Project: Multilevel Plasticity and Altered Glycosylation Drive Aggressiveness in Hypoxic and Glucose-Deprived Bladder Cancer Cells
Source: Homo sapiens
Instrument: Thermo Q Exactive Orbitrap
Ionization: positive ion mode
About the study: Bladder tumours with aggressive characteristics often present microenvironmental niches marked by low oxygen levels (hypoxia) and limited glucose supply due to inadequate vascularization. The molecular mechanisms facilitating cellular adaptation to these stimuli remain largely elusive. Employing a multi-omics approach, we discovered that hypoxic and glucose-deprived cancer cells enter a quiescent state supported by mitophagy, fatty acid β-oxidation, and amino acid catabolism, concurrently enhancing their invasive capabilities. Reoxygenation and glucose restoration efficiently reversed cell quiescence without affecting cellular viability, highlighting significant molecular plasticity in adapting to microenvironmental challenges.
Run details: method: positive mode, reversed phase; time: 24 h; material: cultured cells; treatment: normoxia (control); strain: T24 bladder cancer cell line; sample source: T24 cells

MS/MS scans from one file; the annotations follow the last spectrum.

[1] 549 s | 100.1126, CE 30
m/z: 83.0862 intensity: 100 annotation: C6H11+ loss of NH3, m/z: 55.0551 intensity: 67 annotation: C4H7+ loss of C2H7N, m/z: 58.0296 intensity: 30, m/z: 100.1126 intensity: 21 annotation: C6H14N+ precursor, m/z: 69.0342 intensity: 15, m/z: 60.0452 intensity: 10
m/z: 82.0655 intensity: 5, m/z: 59.0498 intensity: 5, m/z: 86.9680 intensity: 4, m/z: 98.0976 intensity: 4
[2] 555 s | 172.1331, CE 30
m/z: 67.0551 intensity: 100 annotation: C5H7+, m/z: 109.1018 intensity: 89 annotation: C8H13+ loss of CH5NO2, m/z: 103.0330 intensity: 68, m/z: 72.0452 intensity: 22 annotation: C3H6NO+, m/z: 76.0222 intensity: 21, m/z: 165.0452 intensity: 18
m/z: 165.0576 intensity: 15, m/z: 95.0862 intensity: 12 annotation: C7H11+ loss of C2H7NO2, m/z: 112.0362 intensity: 11, m/z: 57.0708 intensity: 11 annotation: C4H9+
[3] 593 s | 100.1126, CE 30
m/z: 83.0862 intensity: 100 annotation: C6H11+ loss of NH3, m/z: 55.0551 intensity: 56 annotation: C4H7+ loss of C2H7N, m/z: 60.0452 intensity: 26, m/z: 100.1126 intensity: 24 annotation: C6H14N+ precursor, m/z: 58.0295 intensity: 9, m/z: 69.0344 intensity: 9
m/z: 82.0660 intensity: 5, m/z: 59.0188 intensity: 4, m/z: 52.0306 intensity: 3
[4] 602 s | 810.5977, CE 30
m/z: 184.0735 intensity: 100 annotation: C5H15NO4P+, m/z: 86.0971 intensity: 48 annotation: C5H12N+, m/z: 125.0001 intensity: 24 annotation: C2H6O4P+, m/z: 60.0816 intensity: 11 annotation: C3H10N+, m/z: 185.0771 intensity: 4, m/z: 71.0737 intensity: 3
[5] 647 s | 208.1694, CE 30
m/z: 95.0861 intensity: 100 annotation: C7H11+, m/z: 81.0708 intensity: 94 annotation: C6H9+, m/z: 131.0857 intensity: 48 annotation: C10H11+ loss of C3H11NO, m/z: 107.0857 intensity: 48 annotation: C8H11+, m/z: 93.0704 intensity: 41 annotation: C7H9+, m/z: 67.0549 intensity: 34 annotation: C5H7+
m/z: 173.1322 intensity: 32 annotation: C13H17+ loss of H2O + NH3, m/z: 164.9915 intensity: 30, m/z: 149.1322 intensity: 29 annotation: C11H17+ loss of C2H5NO, m/z: 165.0496 intensity: 24, m/z: 79.0550 intensity: 22 annotation: C6H7+, m/z: 91.0549 intensity: 20 annotation: C7H7+
m/z: 83.0871 intensity: 20, m/z: 60.9672 intensity: 19, m/z: 64.9886 intensity: 18
[6] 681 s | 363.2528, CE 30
m/z: 57.0708 intensity: 100 annotation: C4H9+, m/z: 149.0236 intensity: 83 annotation: C8H5O3+, m/z: 164.9839 intensity: 7, m/z: 322.1831 intensity: 5, m/z: 242.2198 intensity: 5, m/z: 190.1214 intensity: 4
m/z: 135.8637 intensity: 4, m/z: 280.2612 intensity: 4, m/z: 87.9339 intensity: 3
[7] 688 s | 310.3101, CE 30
m/z: 69.0706 intensity: 100 annotation: C5H9+, m/z: 83.0863 intensity: 97 annotation: C6H11+, m/z: 55.0551 intensity: 87 annotation: C4H7+, m/z: 57.0706 intensity: 76 annotation: C4H9+, m/z: 97.1016 intensity: 70 annotation: C7H13+, m/z: 164.9995 intensity: 64
m/z: 310.3105 intensity: 62 annotation: C20H40NO+ precursor, m/z: 81.0704 intensity: 58 annotation: C6H9+, m/z: 164.9875 intensity: 49, m/z: 97.0658 intensity: 48 annotation: C6H9O+, m/z: 93.0709 intensity: 41 annotation: C7H9+, m/z: 103.9864 intensity: 39
m/z: 67.0549 intensity: 34 annotation: C5H7+, m/z: 61.9295 intensity: 33
[8] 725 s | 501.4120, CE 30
m/z: 501.4120 intensity: 100 annotation: C33H57OS+ precursor, m/z: 95.0861 intensity: 73 annotation: C7H11+, m/z: 81.0706 intensity: 70 annotation: C6H9+, m/z: 109.1016 intensity: 53 annotation: C8H13+, m/z: 83.0864 intensity: 39 annotation: C6H11+, m/z: 121.1012 intensity: 38 annotation: C9H13+
m/z: 69.0707 intensity: 36 annotation: C5H9+, m/z: 67.0551 intensity: 33 annotation: C5H7+, m/z: 119.0860 intensity: 32 annotation: C9H11+, m/z: 175.0580 intensity: 31 annotation: C11H11S+, m/z: 107.0861 intensity: 30 annotation: C8H11+, m/z: 123.1173 intensity: 29 annotation: C9H15+
m/z: 57.0707 intensity: 27 annotation: C4H9+, m/z: 135.1170 intensity: 24 annotation: C10H15+, m/z: 97.1015 intensity: 23 annotation: C7H13+, m/z: 189.0732 intensity: 22 annotation: C12H13S+, m/z: 105.0701 intensity: 21 annotation: C8H9+, m/z: 55.0551 intensity: 21 annotation: C4H7+
[9] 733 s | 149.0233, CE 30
m/z: 149.0235 intensity: 100 annotation: C8H5O3+ precursor, m/z: 121.0287 intensity: 45 annotation: C7H5O2+ loss of CO, m/z: 109.0112 intensity: 41, m/z: 65.0393 intensity: 14 annotation: C5H5+ loss of C3O3, m/z: 93.0339 intensity: 3 annotation: C6H5O+ loss of C2O2, m/z: 120.0465 intensity: 3
m/z: 93.0707 intensity: 2
[10] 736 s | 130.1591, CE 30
m/z: 130.1593 intensity: 100 annotation: C8H20N+ precursor, m/z: 74.0972 intensity: 36 annotation: C4H12N+ loss of C4H8, m/z: 57.0708 intensity: 28 annotation: C4H9+ loss of C4H11N, m/z: 84.0681 intensity: 1
[11] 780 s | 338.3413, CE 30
m/z: 69.0707 intensity: 100 annotation: C5H9+, m/z: 83.0863 intensity: 86 annotation: C6H11+, m/z: 57.0707 intensity: 68 annotation: C4H9+, m/z: 97.1018 intensity: 64 annotation: C7H13+, m/z: 338.3409 intensity: 59 annotation: C22H44NO+ precursor, m/z: 95.0861 intensity: 57 annotation: C7H11+
m/z: 81.0706 intensity: 54 annotation: C6H9+, m/z: 55.0551 intensity: 53 annotation: C4H7+, m/z: 71.0863 intensity: 45 annotation: C5H11+, m/z: 93.0704 intensity: 36 annotation: C7H9+, m/z: 107.0861 intensity: 35 annotation: C8H11+, m/z: 109.1016 intensity: 34 annotation: C8H13+
m/z: 67.0550 intensity: 32 annotation: C5H7+, m/z: 121.1014 intensity: 32 annotation: C9H13+, m/z: 321.3154 intensity: 29, m/z: 79.0550 intensity: 26, m/z: 97.0653 intensity: 16 annotation: C6H9O+, m/z: 111.0809 intensity: 15 annotation: C7H11O+
[12] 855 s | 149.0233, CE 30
m/z: 149.0235 intensity: 100 annotation: C8H5O3+ precursor, m/z: 121.0288 intensity: 44 annotation: C7H5O2+ loss of CO, m/z: 109.0111 intensity: 36, m/z: 65.0394 intensity: 16 annotation: C5H5+ loss of C3O3, m/z: 93.0338 intensity: 4 annotation: C6H5O+ loss of C2O2, m/z: 106.1151 intensity: 2
[13] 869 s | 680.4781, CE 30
m/z: 57.0707 intensity: 100 annotation: C4H9+, m/z: 327.0767 intensity: 58, m/z: 495.2673 intensity: 39 annotation: C30H40O4P+, m/z: 136.0219 intensity: 31, m/z: 383.1416 intensity: 29 annotation: C22H24O4P+, m/z: 439.2033 intensity: 27 annotation: C26H32O4P+
m/z: 663.4503 intensity: 27, m/z: 147.1169 intensity: 19 annotation: C11H15+, m/z: 164.9921 intensity: 9, m/z: 251.0480 intensity: 9 annotation: C12H12O4P+, m/z: 607.3869 intensity: 9, m/z: 341.3028 intensity: 8
m/z: 659.9905 intensity: 8, m/z: 551.3279 intensity: 7, m/z: 564.1962 intensity: 7, m/z: 478.6739 intensity: 6, m/z: 478.8819 intensity: 5, m/z: 389.2893 intensity: 5
[14] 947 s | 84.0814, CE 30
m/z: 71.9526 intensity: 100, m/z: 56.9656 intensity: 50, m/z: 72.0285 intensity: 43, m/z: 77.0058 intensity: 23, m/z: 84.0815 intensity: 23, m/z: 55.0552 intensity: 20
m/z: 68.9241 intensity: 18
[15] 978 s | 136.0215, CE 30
m/z: 136.0217 intensity: 100 annotation: C7H6NS+ precursor, m/z: 109.0111 intensity: 2 annotation: C6H5S+ loss of HCN, m/z: 72.9382 intensity: 1
[16] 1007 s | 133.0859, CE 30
m/z: 73.0655 intensity: 100 annotation: C4H9O+ loss of C2H4O2, m/z: 72.9380 intensity: 47, m/z: 73.9383 intensity: 25, m/z: 105.0701 intensity: 20, m/z: 120.0239 intensity: 10, m/z: 90.9482 intensity: 8
m/z: 78.9978 intensity: 7, m/z: 56.9657 intensity: 6, m/z: 91.0233 intensity: 6, m/z: 113.9642 intensity: 6, m/z: 114.9672 intensity: 5, m/z: 97.0082 intensity: 5
m/z: 96.9067 intensity: 5, m/z: 72.0451 intensity: 5

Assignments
1 (100.1126): Ion formula C6H14N+; adduct and structure open.
2 (172.1331): Ion formula C9H18NO2+; adduct and structure open.
Ranked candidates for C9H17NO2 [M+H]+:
gabapentin, NCC1(CC(=O)O)CCCCC1, p=0.30
not listed, p=0.70
3 (100.1126): Ion formula C6H14N+; adduct and structure open.
4 (810.5977): Lipid: PC 38:4 (C46H84NO8P, [M+H]+).
5 (208.1694): Ion formula C13H22NO+; adduct and structure open.
6 (363.2528): Ion C22H35O4+, likely [M+H]+ of C22H34O4; structure open. Class: Benzene and substituted derivatives.
Ranked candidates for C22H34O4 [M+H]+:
Diisoheptyl phthalate, CC(C)CCCCOC(=O)c1ccccc1C(=O)OCCCCC(C)C, p=0.30
Diheptyl phthalate, CCCCCCCOC(=O)c1ccccc1C(=O)OCCCCCCC, p=0.20
not listed, p=0.50
7 (310.3101): Ion formula C20H40NO+; adduct and structure open.
8 (501.4120): The ion is best explained as C33H57OS+.
9 (149.0233): Ion formula C8H5O3+; adduct and structure open. Possibly formed in the source.
10 (130.1591): Ion formula C8H20N+; adduct and structure open.
11 (338.3413): FA 22:1 amide, C22H43NO, [M+H]+ (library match).
12 (149.0233): Ion formula C8H5O3+; adduct and structure open. Possibly formed in the source.
13 (680.4781): Ion formula C42H67NO4P+; adduct and structure open. This ion alone may not settle the call.
14 (84.0814): No annotation.
15 (136.0215): Ion formula C7H6NS+; adduct and structure open.
16 (133.0859): Ion C6H13O3+, likely [M+H]+ of C6H12O3; structure open.
Ranked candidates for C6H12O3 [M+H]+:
Propylene glycol methyl ether acetate, COCC(C)OC(C)=O, p=0.15
4-hydroxybutyl acetate, CC(=O)OCCCCO, p=0.03
not listed, p=0.82
